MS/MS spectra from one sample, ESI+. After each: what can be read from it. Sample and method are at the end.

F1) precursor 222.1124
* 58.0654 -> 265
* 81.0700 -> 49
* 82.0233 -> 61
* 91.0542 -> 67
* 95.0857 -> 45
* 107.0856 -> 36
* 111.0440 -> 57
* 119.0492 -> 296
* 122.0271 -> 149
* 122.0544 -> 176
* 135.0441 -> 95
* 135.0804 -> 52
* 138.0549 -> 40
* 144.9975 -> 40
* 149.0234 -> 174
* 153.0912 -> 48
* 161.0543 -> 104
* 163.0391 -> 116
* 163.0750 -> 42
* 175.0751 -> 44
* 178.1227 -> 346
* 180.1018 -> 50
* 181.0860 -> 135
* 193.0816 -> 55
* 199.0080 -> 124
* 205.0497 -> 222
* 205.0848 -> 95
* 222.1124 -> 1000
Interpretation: Ion formula C12H16NO3+; adduct and structure open. Retention time: 23 s.

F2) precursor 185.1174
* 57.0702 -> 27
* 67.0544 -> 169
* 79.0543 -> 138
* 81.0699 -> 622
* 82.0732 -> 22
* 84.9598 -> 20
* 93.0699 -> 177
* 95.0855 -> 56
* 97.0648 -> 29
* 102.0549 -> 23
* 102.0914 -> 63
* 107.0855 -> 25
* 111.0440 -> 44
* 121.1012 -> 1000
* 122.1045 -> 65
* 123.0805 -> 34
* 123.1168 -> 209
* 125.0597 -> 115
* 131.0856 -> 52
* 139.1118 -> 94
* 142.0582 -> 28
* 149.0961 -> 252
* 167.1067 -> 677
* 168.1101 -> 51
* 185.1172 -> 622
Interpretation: Assigned ions: 167.1067 C10H15O2+, 149.0961 C10H13O+, 123.1168 C9H15+, 81.0699 C6H9+. C10H17O3+; most likely C10H16O3 as [M+H]+. No structure assigned. Retention time: 37 s.

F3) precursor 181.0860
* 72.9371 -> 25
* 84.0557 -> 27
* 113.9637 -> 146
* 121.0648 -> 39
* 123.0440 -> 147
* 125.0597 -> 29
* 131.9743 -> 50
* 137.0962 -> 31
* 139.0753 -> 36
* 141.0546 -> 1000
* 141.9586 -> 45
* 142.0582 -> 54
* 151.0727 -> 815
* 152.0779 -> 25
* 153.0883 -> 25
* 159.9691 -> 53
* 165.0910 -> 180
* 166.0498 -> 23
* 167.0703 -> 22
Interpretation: Fragment formulas: 141.0546 C7H9O3+, 123.0440 C7H7O2+. Ion formula C10H13O3+; adduct and structure open. Retention time: 27 s.

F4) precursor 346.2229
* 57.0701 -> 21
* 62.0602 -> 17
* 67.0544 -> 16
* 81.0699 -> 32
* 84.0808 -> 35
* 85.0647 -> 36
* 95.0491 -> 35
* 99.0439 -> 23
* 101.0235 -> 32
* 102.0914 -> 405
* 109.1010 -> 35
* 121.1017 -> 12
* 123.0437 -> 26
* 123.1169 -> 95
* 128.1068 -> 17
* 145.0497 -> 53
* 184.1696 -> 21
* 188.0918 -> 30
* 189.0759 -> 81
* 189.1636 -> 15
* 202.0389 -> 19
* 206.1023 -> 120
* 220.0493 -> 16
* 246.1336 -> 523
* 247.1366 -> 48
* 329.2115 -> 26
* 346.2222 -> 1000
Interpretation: Main product ions: 246.1336 C11H20NO5+, 206.1023 C8H16NO5+, 123.1169 C9H15+, 102.0914 C5H12NO+. C17H32NO6+; most likely C17H31NO6 as [M+H]+. No structure assigned. Retention time: 44 s.
Structure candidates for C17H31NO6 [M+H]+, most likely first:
  0.16 CC1(C)CC(O)CC(C)(C)N1CCOC(=O)CCC(=O)OCCO (in silico)
  0.03 COC(=O)CC(OCCN1C(C)(C)CC(O)CC1(C)C)C(=O)OC
  0.81 not listed

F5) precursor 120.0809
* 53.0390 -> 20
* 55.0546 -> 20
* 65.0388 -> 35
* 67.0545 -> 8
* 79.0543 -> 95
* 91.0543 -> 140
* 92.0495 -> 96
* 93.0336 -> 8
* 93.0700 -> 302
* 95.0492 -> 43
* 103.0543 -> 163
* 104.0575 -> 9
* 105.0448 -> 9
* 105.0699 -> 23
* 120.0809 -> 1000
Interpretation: Ion formula C8H10N+; adduct and structure open. Retention time: 29 s.

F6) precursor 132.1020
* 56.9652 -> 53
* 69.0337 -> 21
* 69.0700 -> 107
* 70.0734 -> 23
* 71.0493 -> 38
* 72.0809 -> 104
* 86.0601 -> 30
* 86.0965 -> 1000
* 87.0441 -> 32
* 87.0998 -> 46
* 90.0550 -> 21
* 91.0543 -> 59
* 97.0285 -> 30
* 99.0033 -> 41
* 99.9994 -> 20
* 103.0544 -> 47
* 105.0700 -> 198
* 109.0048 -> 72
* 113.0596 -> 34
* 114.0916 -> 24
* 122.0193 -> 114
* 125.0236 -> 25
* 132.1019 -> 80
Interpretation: Main product ions: 86.0965 C5H12N+, 72.0809 C4H10N+, 69.0700 C5H9+. C6H14NO2+; most likely C6H13NO2 as [M+H]+. No structure assigned. Class: Carboxylic acids and derivatives. Retention time: 30 s.
Structure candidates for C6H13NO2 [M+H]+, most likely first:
  0.15 Leucine, CC(C)CC(N)C(=O)O
  0.04 Isoleucine, CCC(C)C(N)C(=O)O
  0.04 Norleucine, CCCCC(N)C(=O)O
  0.77 not listed

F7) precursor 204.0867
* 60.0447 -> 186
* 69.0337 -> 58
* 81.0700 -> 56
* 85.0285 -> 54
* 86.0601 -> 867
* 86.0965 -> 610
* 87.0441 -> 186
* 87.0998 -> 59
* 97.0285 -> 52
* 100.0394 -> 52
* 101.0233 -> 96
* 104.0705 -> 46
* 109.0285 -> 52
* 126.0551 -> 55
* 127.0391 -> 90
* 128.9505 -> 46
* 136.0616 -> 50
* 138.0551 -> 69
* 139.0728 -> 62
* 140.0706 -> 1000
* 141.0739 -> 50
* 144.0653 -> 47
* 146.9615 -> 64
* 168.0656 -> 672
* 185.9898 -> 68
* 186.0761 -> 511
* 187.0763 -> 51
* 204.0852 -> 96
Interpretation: C8H14NO5+; most likely C8H13NO5 as [M+H]+. No structure assigned. Retention time: 28 s.
Structure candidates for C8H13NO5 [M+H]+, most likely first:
  0.18 4-(3-carboxypropylamino)-4-oxobutanoic acid, O=C(O)CCCNC(=O)CCC(=O)O (in silico)
  0.82 not listed

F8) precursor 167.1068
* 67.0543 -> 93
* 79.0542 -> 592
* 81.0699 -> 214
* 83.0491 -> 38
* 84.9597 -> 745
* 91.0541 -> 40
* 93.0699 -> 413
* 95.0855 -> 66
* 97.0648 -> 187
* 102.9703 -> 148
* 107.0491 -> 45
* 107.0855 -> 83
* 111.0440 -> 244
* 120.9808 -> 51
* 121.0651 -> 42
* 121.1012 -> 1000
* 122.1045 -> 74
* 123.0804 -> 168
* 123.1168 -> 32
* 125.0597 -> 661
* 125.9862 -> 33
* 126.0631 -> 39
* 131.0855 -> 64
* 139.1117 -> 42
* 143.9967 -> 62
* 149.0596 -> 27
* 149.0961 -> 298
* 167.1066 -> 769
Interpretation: Ion formula C10H15O2+; adduct and structure open. Retention time: 55 s.

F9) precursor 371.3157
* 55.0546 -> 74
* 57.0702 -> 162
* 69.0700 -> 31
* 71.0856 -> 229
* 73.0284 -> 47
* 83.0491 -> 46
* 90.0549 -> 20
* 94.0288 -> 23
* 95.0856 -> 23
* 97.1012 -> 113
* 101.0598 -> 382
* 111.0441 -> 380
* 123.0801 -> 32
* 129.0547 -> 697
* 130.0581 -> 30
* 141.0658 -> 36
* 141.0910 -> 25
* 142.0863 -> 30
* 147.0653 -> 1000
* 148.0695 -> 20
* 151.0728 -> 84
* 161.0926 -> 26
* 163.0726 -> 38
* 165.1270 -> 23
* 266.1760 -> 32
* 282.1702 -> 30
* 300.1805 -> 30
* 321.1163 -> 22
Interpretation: Fragments: 147.0653 C6H11O4+, 129.0547 C6H9O3+. [M+H]+ of C22H42O4. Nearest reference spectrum Di(2-ethylhexyl) adipate, CCCCC(CC)COC(=O)CCCCC(=O)OCC(CC)CCCC; the fit is partial, so an isomer is as likely. Retention time: 32 s.

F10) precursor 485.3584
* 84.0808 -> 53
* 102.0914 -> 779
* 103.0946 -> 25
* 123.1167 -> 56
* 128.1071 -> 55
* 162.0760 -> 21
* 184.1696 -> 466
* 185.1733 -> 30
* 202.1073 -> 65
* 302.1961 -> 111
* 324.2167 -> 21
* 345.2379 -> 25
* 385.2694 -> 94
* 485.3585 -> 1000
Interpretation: Main product ions: 385.2694 C20H37N2O5+, 302.1961 C15H28NO5+, 202.1073 C9H16NO4+, 184.1696 C11H22NO+, 123.1167 C9H15+, 102.0914 C5H12NO+. C26H49N2O6+; most likely C26H48N2O6 as [M+H]+. No structure assigned. Retention time: 55 s.
Structure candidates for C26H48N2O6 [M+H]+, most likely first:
  0.49 CC1(C)CC(OC(=O)CCC(=O)OC2CC(C)(C)N(CCO)C(C)(C)C2)CC(C)(C)N1CCO
  0.05 CCON1C(C)(C)CC(OC(=O)CCC(=O)OC2CC(C)(C)N(OCC)C(C)(C)C2)CC1(C)C
  0.46 not listed

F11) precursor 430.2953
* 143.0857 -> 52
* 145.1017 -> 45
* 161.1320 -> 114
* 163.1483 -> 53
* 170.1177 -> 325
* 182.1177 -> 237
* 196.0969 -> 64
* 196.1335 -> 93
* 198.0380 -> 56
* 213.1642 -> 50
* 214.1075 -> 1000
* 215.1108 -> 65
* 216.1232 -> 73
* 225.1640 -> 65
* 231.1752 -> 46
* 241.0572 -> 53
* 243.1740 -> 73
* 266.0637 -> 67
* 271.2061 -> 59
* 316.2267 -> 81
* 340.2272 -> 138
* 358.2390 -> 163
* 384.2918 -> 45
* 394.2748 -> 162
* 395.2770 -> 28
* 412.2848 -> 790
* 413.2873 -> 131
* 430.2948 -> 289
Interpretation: Fragments: 412.2848 C26H38NO3+, 214.1075 C10H16NO4+. Level 2: C26H39NO4 | [M+H]+ | CCC(C)c1c(O)c(C(=O)C2C3C(C)CC(C)CC3C=CC2C2(C)OC2C)c(O)n1C. Retention time: 45 s.

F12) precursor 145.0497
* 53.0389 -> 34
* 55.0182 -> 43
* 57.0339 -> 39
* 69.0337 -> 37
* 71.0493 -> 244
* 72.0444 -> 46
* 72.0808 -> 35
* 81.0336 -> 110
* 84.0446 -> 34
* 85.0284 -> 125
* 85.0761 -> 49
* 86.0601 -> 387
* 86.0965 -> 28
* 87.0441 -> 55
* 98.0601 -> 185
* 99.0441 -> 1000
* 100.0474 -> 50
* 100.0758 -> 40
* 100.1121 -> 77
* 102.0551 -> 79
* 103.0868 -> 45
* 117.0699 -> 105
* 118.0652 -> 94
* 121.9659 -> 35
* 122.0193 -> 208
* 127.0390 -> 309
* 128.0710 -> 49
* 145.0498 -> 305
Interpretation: Main product ions: 127.0390 C6H7O3+, 99.0441 C5H7O2+, 71.0493 C4H7O+. Ion formula C6H9O4+; adduct and structure open. Retention time: 21 s.

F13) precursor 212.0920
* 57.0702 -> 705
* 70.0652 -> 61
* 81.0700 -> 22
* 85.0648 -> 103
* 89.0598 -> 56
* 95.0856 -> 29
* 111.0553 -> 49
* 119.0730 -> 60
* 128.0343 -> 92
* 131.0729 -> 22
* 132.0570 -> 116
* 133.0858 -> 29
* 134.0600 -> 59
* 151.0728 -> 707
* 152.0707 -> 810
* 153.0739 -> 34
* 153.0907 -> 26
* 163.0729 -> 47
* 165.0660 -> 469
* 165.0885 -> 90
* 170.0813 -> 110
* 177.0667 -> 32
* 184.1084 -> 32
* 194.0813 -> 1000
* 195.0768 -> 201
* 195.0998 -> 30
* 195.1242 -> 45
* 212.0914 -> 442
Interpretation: Fragments: 194.0813 C10H12NO3+, 170.0813 C8H12NO3+, 152.0707 C8H10NO2+, 57.0702 C4H9+. Ion formula C10H14NO4+; adduct and structure open. Retention time: 32 s.

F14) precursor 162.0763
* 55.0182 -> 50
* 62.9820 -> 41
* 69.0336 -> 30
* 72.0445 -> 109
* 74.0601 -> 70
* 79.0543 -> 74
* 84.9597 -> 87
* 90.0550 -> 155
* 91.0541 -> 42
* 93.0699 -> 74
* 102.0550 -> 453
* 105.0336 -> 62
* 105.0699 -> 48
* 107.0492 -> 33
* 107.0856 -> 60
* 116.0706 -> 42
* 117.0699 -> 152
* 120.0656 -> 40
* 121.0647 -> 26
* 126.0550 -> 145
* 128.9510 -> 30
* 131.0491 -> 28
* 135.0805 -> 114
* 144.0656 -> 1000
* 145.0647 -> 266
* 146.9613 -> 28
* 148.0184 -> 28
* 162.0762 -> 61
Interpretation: C6H12NO4+; most likely C6H11NO4 as [M+H]+. No structure assigned. Retention time: 22 s.

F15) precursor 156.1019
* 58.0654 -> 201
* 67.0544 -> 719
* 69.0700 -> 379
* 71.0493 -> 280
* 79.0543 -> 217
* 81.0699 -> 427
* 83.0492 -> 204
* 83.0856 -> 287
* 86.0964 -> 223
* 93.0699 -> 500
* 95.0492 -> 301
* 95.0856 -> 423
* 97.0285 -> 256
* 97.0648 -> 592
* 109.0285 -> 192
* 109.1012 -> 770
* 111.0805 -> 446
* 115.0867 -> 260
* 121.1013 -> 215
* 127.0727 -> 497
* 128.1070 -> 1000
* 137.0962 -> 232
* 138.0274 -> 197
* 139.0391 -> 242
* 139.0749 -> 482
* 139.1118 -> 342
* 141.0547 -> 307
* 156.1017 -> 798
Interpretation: Peaks explained: 139.0749 C8H11O2+, 128.1070 C7H14NO+, 111.0805 C7H11O+, 97.0648 C6H9O+, 93.0699 C7H9+, 67.0544 C5H7+. Ion formula C8H14NO2+; adduct and structure open. Retention time: 21 s.
Structure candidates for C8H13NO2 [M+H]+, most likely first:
  0.23 Bemegride, CCC1(C)CC(=O)NC(=O)C1
  0.77 not listed

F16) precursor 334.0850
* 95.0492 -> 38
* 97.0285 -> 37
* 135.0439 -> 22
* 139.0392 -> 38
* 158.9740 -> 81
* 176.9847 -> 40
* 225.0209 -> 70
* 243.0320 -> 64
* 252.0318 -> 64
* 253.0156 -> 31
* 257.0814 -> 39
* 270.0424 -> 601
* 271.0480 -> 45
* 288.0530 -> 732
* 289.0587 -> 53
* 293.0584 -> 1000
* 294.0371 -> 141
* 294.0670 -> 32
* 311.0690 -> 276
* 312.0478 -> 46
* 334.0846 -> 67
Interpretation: Not annotated. Retention time: 49 s.

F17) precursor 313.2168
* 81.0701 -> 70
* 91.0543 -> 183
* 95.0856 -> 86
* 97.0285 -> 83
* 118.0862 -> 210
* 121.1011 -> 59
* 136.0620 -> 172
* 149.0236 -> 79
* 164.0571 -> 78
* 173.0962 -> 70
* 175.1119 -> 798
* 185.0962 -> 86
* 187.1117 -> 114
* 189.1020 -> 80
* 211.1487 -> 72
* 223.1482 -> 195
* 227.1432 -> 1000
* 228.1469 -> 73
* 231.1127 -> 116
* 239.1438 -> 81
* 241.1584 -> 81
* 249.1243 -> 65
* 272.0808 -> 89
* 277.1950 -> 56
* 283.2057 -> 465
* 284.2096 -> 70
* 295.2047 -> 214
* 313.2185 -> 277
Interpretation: Main product ions: 283.2057 C20H27O+, 227.1432 C16H19O+, 223.1482 C17H19+, 175.1119 C12H15O+. Ion formula C21H29O2+; adduct and structure open. Retention time: 27 s.

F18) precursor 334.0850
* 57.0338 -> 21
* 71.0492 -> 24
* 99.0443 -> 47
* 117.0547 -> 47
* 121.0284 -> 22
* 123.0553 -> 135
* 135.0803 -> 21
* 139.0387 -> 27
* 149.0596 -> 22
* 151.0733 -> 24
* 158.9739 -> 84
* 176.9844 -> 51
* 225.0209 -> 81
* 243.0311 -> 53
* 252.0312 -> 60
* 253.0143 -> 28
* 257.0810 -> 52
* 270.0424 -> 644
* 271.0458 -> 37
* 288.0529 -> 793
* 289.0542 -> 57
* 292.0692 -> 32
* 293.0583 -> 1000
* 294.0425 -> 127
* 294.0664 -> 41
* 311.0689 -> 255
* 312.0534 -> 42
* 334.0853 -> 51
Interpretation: Unassigned. Retention time: 31 s.

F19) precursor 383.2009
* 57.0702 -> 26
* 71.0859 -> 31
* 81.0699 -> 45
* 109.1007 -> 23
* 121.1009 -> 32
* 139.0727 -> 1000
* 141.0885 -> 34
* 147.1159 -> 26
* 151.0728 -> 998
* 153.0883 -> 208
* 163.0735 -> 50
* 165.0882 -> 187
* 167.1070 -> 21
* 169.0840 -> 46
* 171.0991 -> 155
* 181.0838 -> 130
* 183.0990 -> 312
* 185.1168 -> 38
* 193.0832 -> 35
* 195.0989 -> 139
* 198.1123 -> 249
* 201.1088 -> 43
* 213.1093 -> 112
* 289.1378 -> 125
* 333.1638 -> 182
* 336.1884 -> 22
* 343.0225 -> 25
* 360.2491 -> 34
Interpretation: Not annotated. Retention time: 51 s.

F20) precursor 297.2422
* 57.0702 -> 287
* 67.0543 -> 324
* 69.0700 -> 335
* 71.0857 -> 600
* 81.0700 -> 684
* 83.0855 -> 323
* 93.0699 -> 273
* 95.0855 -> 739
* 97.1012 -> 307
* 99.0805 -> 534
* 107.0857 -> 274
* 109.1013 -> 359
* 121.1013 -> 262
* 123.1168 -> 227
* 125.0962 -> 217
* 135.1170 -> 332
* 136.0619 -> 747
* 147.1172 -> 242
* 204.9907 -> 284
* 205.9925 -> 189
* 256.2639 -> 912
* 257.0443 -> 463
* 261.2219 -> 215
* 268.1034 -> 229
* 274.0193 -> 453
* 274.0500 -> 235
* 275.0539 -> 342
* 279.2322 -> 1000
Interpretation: Ion formula C18H33O3+; adduct and structure open. Retention time: 40 s.

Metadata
Species: Alternaria
Mass spectrometer: Q Exactive
Preparation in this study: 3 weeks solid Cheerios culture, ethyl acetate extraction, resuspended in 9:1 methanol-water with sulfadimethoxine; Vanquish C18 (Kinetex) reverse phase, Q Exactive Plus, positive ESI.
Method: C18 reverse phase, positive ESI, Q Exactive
Material: fungal culture extract
Time: 3 weeks
Extract: ethyl acetate
Title: Chemical and Genetic Fungal Diversity
